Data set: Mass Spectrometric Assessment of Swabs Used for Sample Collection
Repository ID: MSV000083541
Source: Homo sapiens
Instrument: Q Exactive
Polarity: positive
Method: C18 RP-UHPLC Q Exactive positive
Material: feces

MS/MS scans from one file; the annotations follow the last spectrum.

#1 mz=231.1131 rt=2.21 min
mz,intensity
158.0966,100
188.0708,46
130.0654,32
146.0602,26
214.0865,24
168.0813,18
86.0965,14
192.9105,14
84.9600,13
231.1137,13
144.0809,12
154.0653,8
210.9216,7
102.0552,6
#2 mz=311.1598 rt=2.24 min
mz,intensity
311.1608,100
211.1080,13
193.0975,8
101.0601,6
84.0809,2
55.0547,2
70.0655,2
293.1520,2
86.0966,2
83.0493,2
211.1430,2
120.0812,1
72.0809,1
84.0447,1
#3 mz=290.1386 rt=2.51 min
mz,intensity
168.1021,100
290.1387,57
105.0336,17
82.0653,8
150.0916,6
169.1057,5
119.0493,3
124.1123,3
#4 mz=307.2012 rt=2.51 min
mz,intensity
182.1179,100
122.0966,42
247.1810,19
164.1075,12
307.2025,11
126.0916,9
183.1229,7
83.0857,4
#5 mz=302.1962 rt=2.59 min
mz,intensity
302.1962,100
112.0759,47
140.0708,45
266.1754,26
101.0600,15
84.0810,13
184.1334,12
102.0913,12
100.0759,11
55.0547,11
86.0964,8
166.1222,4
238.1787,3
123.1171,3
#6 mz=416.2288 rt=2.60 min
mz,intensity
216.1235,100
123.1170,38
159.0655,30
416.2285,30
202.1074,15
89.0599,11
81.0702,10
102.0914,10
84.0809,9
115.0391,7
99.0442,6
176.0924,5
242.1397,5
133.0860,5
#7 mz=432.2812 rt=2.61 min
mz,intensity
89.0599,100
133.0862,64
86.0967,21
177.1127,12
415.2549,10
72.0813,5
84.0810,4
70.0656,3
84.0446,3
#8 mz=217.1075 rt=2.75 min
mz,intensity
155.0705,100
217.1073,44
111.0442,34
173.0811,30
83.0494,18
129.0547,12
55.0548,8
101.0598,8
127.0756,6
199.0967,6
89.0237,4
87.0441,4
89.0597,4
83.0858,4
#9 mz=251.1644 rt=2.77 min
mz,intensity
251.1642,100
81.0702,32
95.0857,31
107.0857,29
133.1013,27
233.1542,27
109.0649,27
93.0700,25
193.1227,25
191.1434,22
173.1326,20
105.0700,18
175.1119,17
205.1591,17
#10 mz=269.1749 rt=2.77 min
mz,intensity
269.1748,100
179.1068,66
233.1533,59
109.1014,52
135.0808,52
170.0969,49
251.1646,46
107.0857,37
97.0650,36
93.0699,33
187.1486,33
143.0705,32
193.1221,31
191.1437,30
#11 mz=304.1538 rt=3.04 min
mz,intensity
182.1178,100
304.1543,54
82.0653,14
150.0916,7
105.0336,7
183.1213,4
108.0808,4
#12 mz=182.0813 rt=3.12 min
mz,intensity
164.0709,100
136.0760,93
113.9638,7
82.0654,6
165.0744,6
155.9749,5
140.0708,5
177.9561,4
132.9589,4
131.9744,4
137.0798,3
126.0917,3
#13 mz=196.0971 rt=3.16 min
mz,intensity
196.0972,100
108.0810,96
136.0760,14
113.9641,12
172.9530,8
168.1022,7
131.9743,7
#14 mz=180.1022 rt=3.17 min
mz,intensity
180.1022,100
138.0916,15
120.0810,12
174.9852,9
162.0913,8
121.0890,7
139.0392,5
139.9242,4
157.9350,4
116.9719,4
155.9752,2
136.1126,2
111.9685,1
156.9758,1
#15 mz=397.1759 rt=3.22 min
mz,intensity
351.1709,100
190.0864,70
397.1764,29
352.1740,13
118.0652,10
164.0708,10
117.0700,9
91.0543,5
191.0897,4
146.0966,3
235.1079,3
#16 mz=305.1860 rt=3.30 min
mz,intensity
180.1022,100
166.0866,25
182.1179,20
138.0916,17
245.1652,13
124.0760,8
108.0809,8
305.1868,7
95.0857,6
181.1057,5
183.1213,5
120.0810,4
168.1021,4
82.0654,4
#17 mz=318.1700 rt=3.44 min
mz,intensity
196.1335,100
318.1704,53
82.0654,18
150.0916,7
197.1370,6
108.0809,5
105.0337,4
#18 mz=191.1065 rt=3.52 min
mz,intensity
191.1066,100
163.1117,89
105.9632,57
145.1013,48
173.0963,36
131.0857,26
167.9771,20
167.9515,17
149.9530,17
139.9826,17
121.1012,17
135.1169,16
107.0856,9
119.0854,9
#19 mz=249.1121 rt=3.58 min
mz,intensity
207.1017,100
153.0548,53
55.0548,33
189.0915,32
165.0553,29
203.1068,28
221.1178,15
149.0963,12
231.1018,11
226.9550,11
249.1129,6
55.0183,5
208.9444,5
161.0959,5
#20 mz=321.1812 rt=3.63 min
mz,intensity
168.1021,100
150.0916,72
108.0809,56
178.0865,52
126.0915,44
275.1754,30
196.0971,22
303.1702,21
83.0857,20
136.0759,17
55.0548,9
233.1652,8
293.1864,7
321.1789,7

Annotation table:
1 (231.1131): Level 2: Tetrahydroharman-3-carboxylic acid | C13H14N2O2 | [M+H]+ | CC1NC(C(=O)O)Cc2c1[nH]c1ccccc21. Compound class: Alkaloids and derivatives > Harmala alkaloids.
Assigned peaks: 231.1137: C13H15N2O2+ precursor | 214.0865: C13H12NO2+ (NH3 lost) | 188.0708: C11H10NO2+ (C2H5N lost) | 168.0813: C12H10N+ (CH5NO2 lost) | 158.0966: C11H12N+ (C2H3NO2 lost) | 154.0653: C11H8N+ (C2H7NO2 lost) | 146.0602: C9H8NO+ (C4H7NO lost) | 144.0809: C10H10N+ (C3H5NO2 lost) | 130.0654: C9H8N+ indolylmethyl (quinolinium) | 102.0552: C4H8NO2+
2 (311.1598): Level 4: C15H22N2O5 | [M+H]+.
Assigned peaks: 311.1608: C15H23N2O5+ precursor | 211.1080: C10H15N2O3+ | 193.0975: C10H13N2O2+ | 120.0812: C8H10N+ | 101.0601: C5H9O2+ | 86.0966: C5H12N+ | 84.0809: C5H10N+ | 84.0447: C4H6NO+ | 83.0493: C5H7O+ | 72.0809: C4H10N+ | 70.0655: C4H8N+ | 55.0547: C4H7+
3 (290.1386): Putatively Benzoylecgonine (C16H19NO4, [M+H]+): C1(OC(=O)c2ccccc2)CC2CCC(C1C(=O)O)N2C. Belongs to Benzenoids / Benzene and substituted derivatives.
Assigned peaks: 290.1387: C16H20NO4+ precursor | 168.1021: C9H14NO2+ (*C1CC2CCC(C1C(=O)O)N2C) | 150.0916: C9H12NO+ | 124.1123: C8H14N+ | 119.0493: C8H7O+ | 105.0336: C7H5O+ benzoyl | 82.0653: C5H8N+
4 (307.2012): Tentative composition C17H27N2O3+.
Assigned peaks: 307.2025: C17H27N2O3+ precursor | 247.1810: C15H23N2O+ (C2H4O2 lost) | 182.1179: C10H16NO2+ | 164.1075: C10H14NO+ | 126.0916: C7H12NO+ | 122.0966: C8H12N+ | 83.0857: C6H11+
5 (302.1962): Likely formula C15H27NO5 ([M+H]+, ion C15H28NO5+). Confidence 0.92.
Assigned peaks: 302.1962: C15H28NO5+ precursor | 266.1754: C15H24NO3+ (2 H2O lost) | 184.1334: C10H18NO2+ | 166.1222: C10H16NO+ | 140.0708: C7H10NO2+ | 123.1171: C9H15+ | 112.0759: C6H10NO+ | 102.0913: C5H12NO+ | 101.0600: C5H9O2+ | 100.0759: C5H10NO+ | 86.0964: C5H12N+ | 84.0810: C5H10N+ | 55.0547: C4H7+
6 (416.2288): Likely formula C20H33NO8 ([M+H]+, ion C20H34NO8+). Confidence 0.95.
Assigned peaks: 416.2285: C20H34NO8+ precursor | 242.1397: C12H20NO4+ | 216.1235: C10H18NO4+ | 202.1074: C9H16NO4+ | 176.0924: C7H14NO4+ | 159.0655: C7H11O4+ | 133.0860: C6H13O3+ | 123.1170: C9H15+ | 115.0391: C5H7O3+ | 102.0914: C5H12NO+ | 99.0442: C5H7O2+ | 89.0599: C4H9O2+ | 84.0809: C5H10N+ | 81.0702: C6H9+
7 (432.2812): Ion formula C18H42NO10+; adduct and structure open. Likely class: Organooxygen compounds. Confidence 1.00.
Assigned peaks: 415.2549: C18H39O10+ (NH3 lost) | 177.1127: C8H17O4+ | 133.0862: C6H13O3+ | 89.0599: C4H9O2+
8 (217.1075): Ion formula C10H17O5+; adduct and structure open.
Assigned peaks: 217.1073: C10H17O5+ precursor | 199.0967: C10H15O4+ (H2O lost) | 173.0811: C8H13O4+ (C2H4O lost) | 155.0705: C8H11O3+ (C2H6O2 lost) | 129.0547: C6H9O3+ (C4H8O2 lost) | 127.0756: C7H11O2+ (C3H6O3 lost) | 111.0442: C6H7O2+ | 101.0598: C5H9O2+ | 89.0597: C4H9O2+ | 89.0237: C3H5O3+ | 87.0441: C4H7O2+ | 83.0858: C6H11+ | 83.0494: C5H7O+ | 55.0548: C4H7+
9 (251.1644): Ion formula C15H23O3+; adduct and structure open. Confidence 1.00. Co-elutes with 10, which gives this ion as a fragment: possibly formed in the source.
Assigned peaks: 251.1642: C15H23O3+ precursor | 233.1542: C15H21O2+ (H2O lost) | 205.1591: C14H21O+ (CH2O2 lost) | 193.1227: C12H17O2+ (C3H6O lost) | 191.1434: C13H19O+ (C2H4O2 lost) | 175.1119: C12H15O+ (C3H8O2 lost) | 173.1326: C13H17+ (C2H6O3 lost) | 133.1013: C10H13+ | 109.0649: C7H9O+ | 107.0857: C8H11+ | 105.0700: C8H9+ | 95.0857: C7H11+ | 93.0700: C7H9+ | 81.0702: C6H9+
10 (269.1749): Ion C15H25O4+; neutral C15H24O4, RDBE 4; structure open.
Assigned peaks: 269.1748: C15H25O4+ precursor | 251.1646: C15H23O3+ (H2O lost) | 233.1533: C15H21O2+ (2 H2O lost) | 193.1221: C12H17O2+ (C3H8O2 lost) | 191.1437: C13H19O+ (C2H6O3 lost) | 187.1486: C14H19+ (CH6O4 lost) | 179.1068: C11H15O2+ (C4H10O2 lost) | 143.0705: C7H11O3+ | 135.0808: C9H11O+ | 109.1014: C8H13+ | 107.0857: C8H11+ | 97.0650: C6H9O+ | 93.0699: C7H9+
11 (304.1538): Cocaine, C17H21NO4, [M+H]+, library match (level 2). SMILES COC(=O)C1C(OC(=O)c2ccccc2)CC2CCC1N2C. Compound class: Benzenoids / Benzene and substituted derivatives.
Assigned peaks: 304.1543: C17H22NO4+ precursor | 182.1178: C10H16NO2+ (*C1CC2CCC(C1C(=O)OC)N2C) | 150.0916: C9H12NO+ | 108.0808: C7H10N+ | 105.0336: C7H5O+ benzoyl | 82.0653: C5H8N+
12 (182.0813): Likely formula C9H11NO3 ([M+H]+, ion C9H12NO3+). Confidence 0.85.
Candidates for C9H11NO3 [M+H]+, with the chance of each: Tyrosine, NC(Cc1ccc(O)cc1)C(=O)O 13% | not listed 87%
Assigned peaks: 164.0709: C9H10NO2+ (H2O lost) | 140.0708: C7H10NO2+ (C2H2O lost) | 136.0760: C8H10NO+ (CH2O2 lost) | 82.0654: C5H8N+
13 (196.0971): Ion formula C10H14NO3+; adduct and structure open. This ion alone may not settle the call. Confidence 0.91.
Assigned peaks: 196.0972: C10H14NO3+ precursor | 168.1022: C9H14NO2+ (CO lost)
14 (180.1022): Ion formula C10H14NO2+; adduct and structure open. Confidence 0.99.
Assigned peaks: 180.1022: C10H14NO2+ precursor | 162.0913: C10H12NO+ (H2O lost) | 138.0916: C8H12NO+ (C2H2O lost) | 136.1126: C9H14N+ (CO2 lost) | 121.0890: C8H11N+• | 120.0810: C8H10N+ (C2H4O2 lost)
15 (397.1759): Benazeprilat, C22H24N2O5, [M+H]+, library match (level 2). SMILES O=C(O)CN1C(=O)C(NC(CCc2ccccc2)C(=O)O)CCc2ccccc21. Belongs to Organic acids and derivatives > Carboxylic acids and derivatives.
Assigned peaks: 397.1764: C22H25N2O5+ precursor | 351.1709: C21H23N2O3+ (CH2O2 lost) | 235.1079: C12H15N2O3+ (*NC1CCc2ccccc2N(CC(=O)O)C1=O) | 190.0864: C11H12NO2+ | 164.0708: C9H10NO2+ | 146.0966: C10H12N+ | 118.0652: C8H8N+ | 117.0700: C9H9+ | 91.0543: C7H7+ benzyl/tropylium
16 (305.1860): Ion formula C17H25N2O3+; adduct and structure open. Confidence 0.98.
Assigned peaks: 305.1868: C17H25N2O3+ precursor | 245.1652: C15H21N2O+ (C2H4O2 lost) | 182.1179: C10H16NO2+ | 180.1022: C10H14NO2+ | 166.0866: C9H12NO2+ | 138.0916: C8H12NO+ | 124.0760: C7H10NO+ | 108.0809: C7H10N+ | 95.0857: C7H11+
17 (318.1700): Level 2: cocaethylene | C18H23NO4 | [M+H]+ | O(CC)C(=O)C1C(OC(=O)c2ccccc2)CC2CCC1N2C. Class: Benzenoids / Benzene and substituted derivatives.
Assigned peaks: 318.1704: C18H24NO4+ precursor | 196.1335: C11H18NO2+ (*C1CC2CCC(C1C(=O)OCC)N2C) | 150.0916: C9H12NO+ | 108.0809: C7H10N+ | 105.0337: C7H5O+ benzoyl | 82.0654: C5H8N+
18 (191.1065): Ion formula C12H15O2+; adduct and structure open. Confidence 1.00.
Assigned peaks: 191.1066: C12H15O2+ precursor | 173.0963: C12H13O+ (H2O lost) | 163.1117: C11H15O+ (CO lost) | 145.1013: C11H13+ (CH2O2 lost) | 135.1169: C10H15+ (C2O2 lost) | 131.0857: C10H11+ (C2H4O2 lost) | 121.1012: C9H13+ (C3H2O2 lost) | 119.0854: C9H11+ (C3H4O2 lost) | 107.0856: C8H11+ (C4H4O2 lost)
19 (249.1121): Ion formula C14H17O4+; adduct and structure open. Confidence 1.00.
Assigned peaks: 249.1129: C14H17O4+ precursor | 231.1018: C14H15O3+ (H2O lost) | 221.1178: C13H17O3+ (CO lost) | 207.1017: C12H15O3+ (C2H2O lost) | 203.1068: C13H15O2+ (CH2O2 lost) | 189.0915: C12H13O2+ (C2H4O2 lost) | 165.0553: C9H9O3+ (C5H8O lost) | 161.0959: C11H13O+ (C3H4O3 lost) | 153.0548: C8H9O3+ (C6H8O lost) | 149.0963: C10H13O+ | 55.0548: C4H7+ | 55.0183: C3H3O+
20 (321.1812): Likely formula C17H24N2O4 ([M+H]+, ion C17H25N2O4+).
Assigned peaks: 321.1789: C17H25N2O4+ precursor | 303.1702: C17H23N2O3+ (H2O lost) | 293.1864: C16H25N2O3+ (CO lost) | 275.1754: C16H23N2O2+ (CH2O2 lost) | 233.1652: C14H21N2O+ (C3H4O3 lost) | 196.0971: C10H14NO3+ | 178.0865: C10H12NO2+ | 168.1021: C9H14NO2+ | 150.0916: C9H12NO+ | 136.0759: C8H10NO+ | 126.0915: C7H12NO+ | 108.0809: C7H10N+ | 83.0857: C6H11+ | 55.0548: C4H7+
